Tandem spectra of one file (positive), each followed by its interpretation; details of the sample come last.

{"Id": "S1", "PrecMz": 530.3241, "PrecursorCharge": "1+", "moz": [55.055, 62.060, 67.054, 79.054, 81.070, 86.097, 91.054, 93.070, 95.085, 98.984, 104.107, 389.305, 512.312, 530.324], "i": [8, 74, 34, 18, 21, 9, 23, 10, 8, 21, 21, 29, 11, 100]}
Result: [M+H]+ of LPE 22:4, C27H48NO7P (rule-based lipid annotation). Elutes at 13.2 min.
Peak assignments: 55.055 C4H7+; 62.060 C2H8NO+; 67.054 C5H7+; 79.054 C6H7+; 81.070 C6H9+; 91.054 C7H7+; 93.070 C7H9+; 95.085 C7H11+; 98.984 H4O4P+; 389.305 C25H41O3+ loss of C2H8NO4P; 530.324 C27H49NO7P+ (precursor)

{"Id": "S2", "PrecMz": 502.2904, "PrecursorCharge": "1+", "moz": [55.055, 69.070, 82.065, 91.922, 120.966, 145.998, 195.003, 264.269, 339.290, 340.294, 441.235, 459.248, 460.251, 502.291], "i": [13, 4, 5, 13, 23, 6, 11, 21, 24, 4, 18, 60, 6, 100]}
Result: Ion C23H46NNaO7P+, likely [M+Na]+ of C23H46NO7P; structure open. Class: Glycerophospholipids. Elutes at 13.2 min.
Peak assignments: 55.055 C4H7+; 69.070 C5H9+; 82.065 C5H8N+; 145.998 C2H6NNaO3P+; 195.003 C3H9NaO6P+; 264.269 C18H34N+; 339.290 C21H39O3+ loss of C2H7NNaO4P; 459.248 C21H41NaO7P+ loss of C2H5N; 502.291 C23H46NNaO7P+ (precursor)

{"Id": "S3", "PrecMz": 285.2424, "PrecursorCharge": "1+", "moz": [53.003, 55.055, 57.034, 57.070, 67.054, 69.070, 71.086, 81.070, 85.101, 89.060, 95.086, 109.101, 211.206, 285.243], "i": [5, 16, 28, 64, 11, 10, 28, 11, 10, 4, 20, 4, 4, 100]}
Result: [M+H-H2O]+ of MG 14:0, C17H34O4; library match, given at the level the spectrum supports. The spectrum gives chain length, not branching or attachment site. Compound class: monoacylglycerol. Elutes at 14.2 min.
Peak assignments: 53.003 C3HO+; 55.055 C4H7+; 57.034 C3H5O+; 57.070 C4H9+; 67.054 C5H7+; 69.070 C5H9+; 71.086 C5H11+; 81.070 C6H9+; 85.101 C6H13+; 95.086 C7H11+ loss of C10H22O3; 109.101 C8H13+ loss of C9H20O3; 211.206 C14H27O+ loss of C3H6O2; 285.243 C17H33O3+ (precursor)

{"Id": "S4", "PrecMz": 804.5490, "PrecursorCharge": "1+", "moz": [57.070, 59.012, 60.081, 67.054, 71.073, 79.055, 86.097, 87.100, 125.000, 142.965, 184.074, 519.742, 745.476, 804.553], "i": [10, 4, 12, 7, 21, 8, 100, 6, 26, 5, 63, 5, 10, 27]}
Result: Ion C46H79NO8P+, likely [M+H]+ of C46H78NO8P; structure open. Class: Glycerophospholipids. Elutes at 14.3 min.
Peak assignments: 57.070 C4H9+; 60.081 C3H10N+; 67.054 C5H7+; 79.055 C6H7+; 86.097 C5H12N+; 125.000 C2H6O4P+; 184.074 C5H15NO4P+; 804.553 C46H79NO8P+ (precursor)

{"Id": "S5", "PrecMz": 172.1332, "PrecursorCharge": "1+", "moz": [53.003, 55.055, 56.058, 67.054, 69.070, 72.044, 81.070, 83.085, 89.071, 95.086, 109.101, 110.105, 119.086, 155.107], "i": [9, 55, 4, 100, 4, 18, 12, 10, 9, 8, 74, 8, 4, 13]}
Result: Ion formula C9H18NO2+; adduct and structure open. Elutes at 14.4 min.
Possible structures for C9H17NO2 [M+H]+ (probability): 9-oxononanamide, NC(=O)CCCCCCCC=O 12%; gabapentin, NCC1(CC(=O)O)CCCCC1 4%; none of these 84%
Peak assignments: 53.003 C3HO+ loss of C6H17NO; 55.055 C4H7+ loss of C5H11NO2; 67.054 C5H7+ loss of C4H11NO2; 69.070 C5H9+ loss of C4H9NO2; 72.044 C3H6NO+ loss of C6H12O; 81.070 C6H9+ loss of C3H9NO2; 83.085 C6H11+ loss of C3H7NO2; 95.086 C7H11+ loss of C2H7NO2; 109.101 C8H13+ loss of CH5NO2; 155.107 C9H15O2+ loss of NH3

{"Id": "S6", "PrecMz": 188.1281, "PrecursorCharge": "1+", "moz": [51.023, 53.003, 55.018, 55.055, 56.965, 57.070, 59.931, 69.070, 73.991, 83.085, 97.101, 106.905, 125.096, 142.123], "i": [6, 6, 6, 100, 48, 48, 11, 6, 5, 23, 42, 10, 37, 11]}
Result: Ion C9H18NO3+, likely [M+H]+ of C9H17NO3; structure open. Elutes at 14.4 min.
Peak assignments: 51.023 C4H3+ loss of C5H15NO3; 53.003 C3HO+ loss of C6H17NO2; 55.018 C3H3O+ loss of C6H15NO2; 55.055 C4H7+ loss of C5H11NO3; 57.070 C4H9+ loss of C5H9NO3; 69.070 C5H9+ loss of C4H9NO3; 83.085 C6H11+ loss of C3H7NO3; 97.101 C7H13+ loss of C2H5NO3; 125.096 C8H13O+ loss of CH5NO2; 142.123 C8H16NO+ loss of CH2O2

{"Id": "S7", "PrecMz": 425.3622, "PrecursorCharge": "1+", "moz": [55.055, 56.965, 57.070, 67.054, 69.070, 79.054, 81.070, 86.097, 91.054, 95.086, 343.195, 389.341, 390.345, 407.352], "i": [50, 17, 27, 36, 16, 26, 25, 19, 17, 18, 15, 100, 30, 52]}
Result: Best formula C26H48O4 as [M+H]+; not identified further. Elutes at 14.5 min.
Peak assignments: 55.055 C4H7+; 57.070 C4H9+; 67.054 C5H7+; 69.070 C5H9+; 79.054 C6H7+; 81.070 C6H9+; 91.054 C7H7+; 95.086 C7H11+; 389.341 C26H45O2+ loss of 2 H2O; 407.352 C26H47O3+ loss of H2O

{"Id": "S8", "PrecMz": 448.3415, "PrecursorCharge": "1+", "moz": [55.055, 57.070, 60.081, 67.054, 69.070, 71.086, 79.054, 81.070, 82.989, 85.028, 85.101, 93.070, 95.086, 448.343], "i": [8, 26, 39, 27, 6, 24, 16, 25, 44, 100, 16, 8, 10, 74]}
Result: Ion formula C27H46NO4+; adduct and structure open. Elutes at 14.6 min.
Peak assignments: 55.055 C4H7+; 57.070 C4H9+; 60.081 C3H10N+; 67.054 C5H7+; 69.070 C5H9+; 71.086 C5H11+; 79.054 C6H7+; 81.070 C6H9+; 85.028 C4H5O2+; 85.101 C6H13+; 93.070 C7H9+; 95.086 C7H11+; 448.343 C27H46NO4+ (precursor)

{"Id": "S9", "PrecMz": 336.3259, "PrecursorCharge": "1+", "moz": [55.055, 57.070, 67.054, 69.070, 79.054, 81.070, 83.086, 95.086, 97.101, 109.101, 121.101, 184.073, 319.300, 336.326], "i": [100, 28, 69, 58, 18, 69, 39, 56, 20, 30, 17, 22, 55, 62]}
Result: Ion formula C22H42NO+; adduct and structure open. Elutes at 15.0 min.
Peak assignments: 55.055 C4H7+; 57.070 C4H9+; 67.054 C5H7+; 69.070 C5H9+; 79.054 C6H7+; 81.070 C6H9+; 83.086 C6H11+; 95.086 C7H11+; 97.101 C7H13+; 109.101 C8H13+; 121.101 C9H13+; 319.300 C22H39O+ loss of NH3; 336.326 C22H42NO+ (precursor)

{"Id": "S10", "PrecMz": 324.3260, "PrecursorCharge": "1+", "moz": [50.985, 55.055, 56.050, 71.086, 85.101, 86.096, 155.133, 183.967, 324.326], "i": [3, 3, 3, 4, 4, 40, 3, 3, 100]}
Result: Ion formula C21H42NO+; adduct and structure open. Elutes at 15.1 min.
Possible structures for C21H41NO [M+H]+ (probability): 1-piperidin-1-ylhexadecan-1-one, CCCCCCCCCCCCCCCC(=O)N1CCCCC1 39%; none of these 61%
Peak assignments: 55.055 C4H7+; 56.050 C3H6N+; 71.086 C5H11+; 85.101 C6H13+; 86.096 C5H12N+; 324.326 C21H42NO+ (precursor)

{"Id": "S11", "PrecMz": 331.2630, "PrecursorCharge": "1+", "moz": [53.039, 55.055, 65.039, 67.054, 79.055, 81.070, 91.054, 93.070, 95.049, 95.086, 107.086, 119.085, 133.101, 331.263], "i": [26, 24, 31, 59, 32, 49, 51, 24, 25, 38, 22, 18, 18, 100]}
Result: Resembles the [M+H]+ spectrum of FA 18:4 (m/z 277.2162); the precursor differs by +C4H6. (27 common, 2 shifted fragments) So [M+H]+ of C22H34O2. The scaffold is a hypothesis. Elutes at 15.1 min.
Peak assignments: 53.039 C4H5+; 55.055 C4H7+; 65.039 C5H5+; 67.054 C5H7+; 79.055 C6H7+; 81.070 C6H9+; 91.054 C7H7+; 93.070 C7H9+; 95.049 C6H7O+; 95.086 C7H11+; 107.086 C8H11+; 119.085 C9H11+; 133.101 C10H13+ loss of C12H22O2; 331.263 C22H35O2+ (precursor)

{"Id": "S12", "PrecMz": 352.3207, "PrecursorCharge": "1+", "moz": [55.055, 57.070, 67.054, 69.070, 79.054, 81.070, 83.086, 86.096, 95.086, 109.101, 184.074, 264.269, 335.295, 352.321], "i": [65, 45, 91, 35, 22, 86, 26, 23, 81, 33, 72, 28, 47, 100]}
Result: Formula C22H41NO2 ([M+H]+), rings plus double bonds: 3. No structure assigned. Elutes at 15.3 min.
Peak assignments: 55.055 C4H7+; 57.070 C4H9+; 67.054 C5H7+; 69.070 C5H9+; 79.054 C6H7+; 81.070 C6H9+; 83.086 C6H11+; 86.096 C5H12N+; 95.086 C7H11+; 109.101 C8H13+; 264.269 C18H34N+ loss of C4H8O2; 335.295 C22H39O2+ loss of NH3; 352.321 C22H42NO2+ (precursor)

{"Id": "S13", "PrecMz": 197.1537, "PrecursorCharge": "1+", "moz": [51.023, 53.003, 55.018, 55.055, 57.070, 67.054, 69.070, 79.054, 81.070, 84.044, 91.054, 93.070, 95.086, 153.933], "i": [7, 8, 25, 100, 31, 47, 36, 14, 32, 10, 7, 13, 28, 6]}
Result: Ion formula C12H21O2+; adduct and structure open. Elutes at 15.3 min.
Peak assignments: 51.023 C4H3+ loss of C8H18O2; 53.003 C3HO+ loss of C9H20O; 55.018 C3H3O+ loss of C9H18O; 55.055 C4H7+ loss of C8H14O2; 57.070 C4H9+ loss of C8H12O2; 67.054 C5H7+ loss of C7H14O2; 69.070 C5H9+ loss of C7H12O2; 79.054 C6H7+ loss of C6H14O2; 81.070 C6H9+ loss of C6H12O2; 91.054 C7H7+ loss of C5H14O2; 93.070 C7H9+ loss of C5H12O2; 95.086 C7H11+ loss of C5H10O2

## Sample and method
Species: Homo sapiens
Acquired on: Q Exactive
Study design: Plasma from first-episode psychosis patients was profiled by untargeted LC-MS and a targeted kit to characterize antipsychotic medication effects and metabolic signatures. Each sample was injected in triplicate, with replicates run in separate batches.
Clinical group: first episode psychosis
Material: plasma
Study: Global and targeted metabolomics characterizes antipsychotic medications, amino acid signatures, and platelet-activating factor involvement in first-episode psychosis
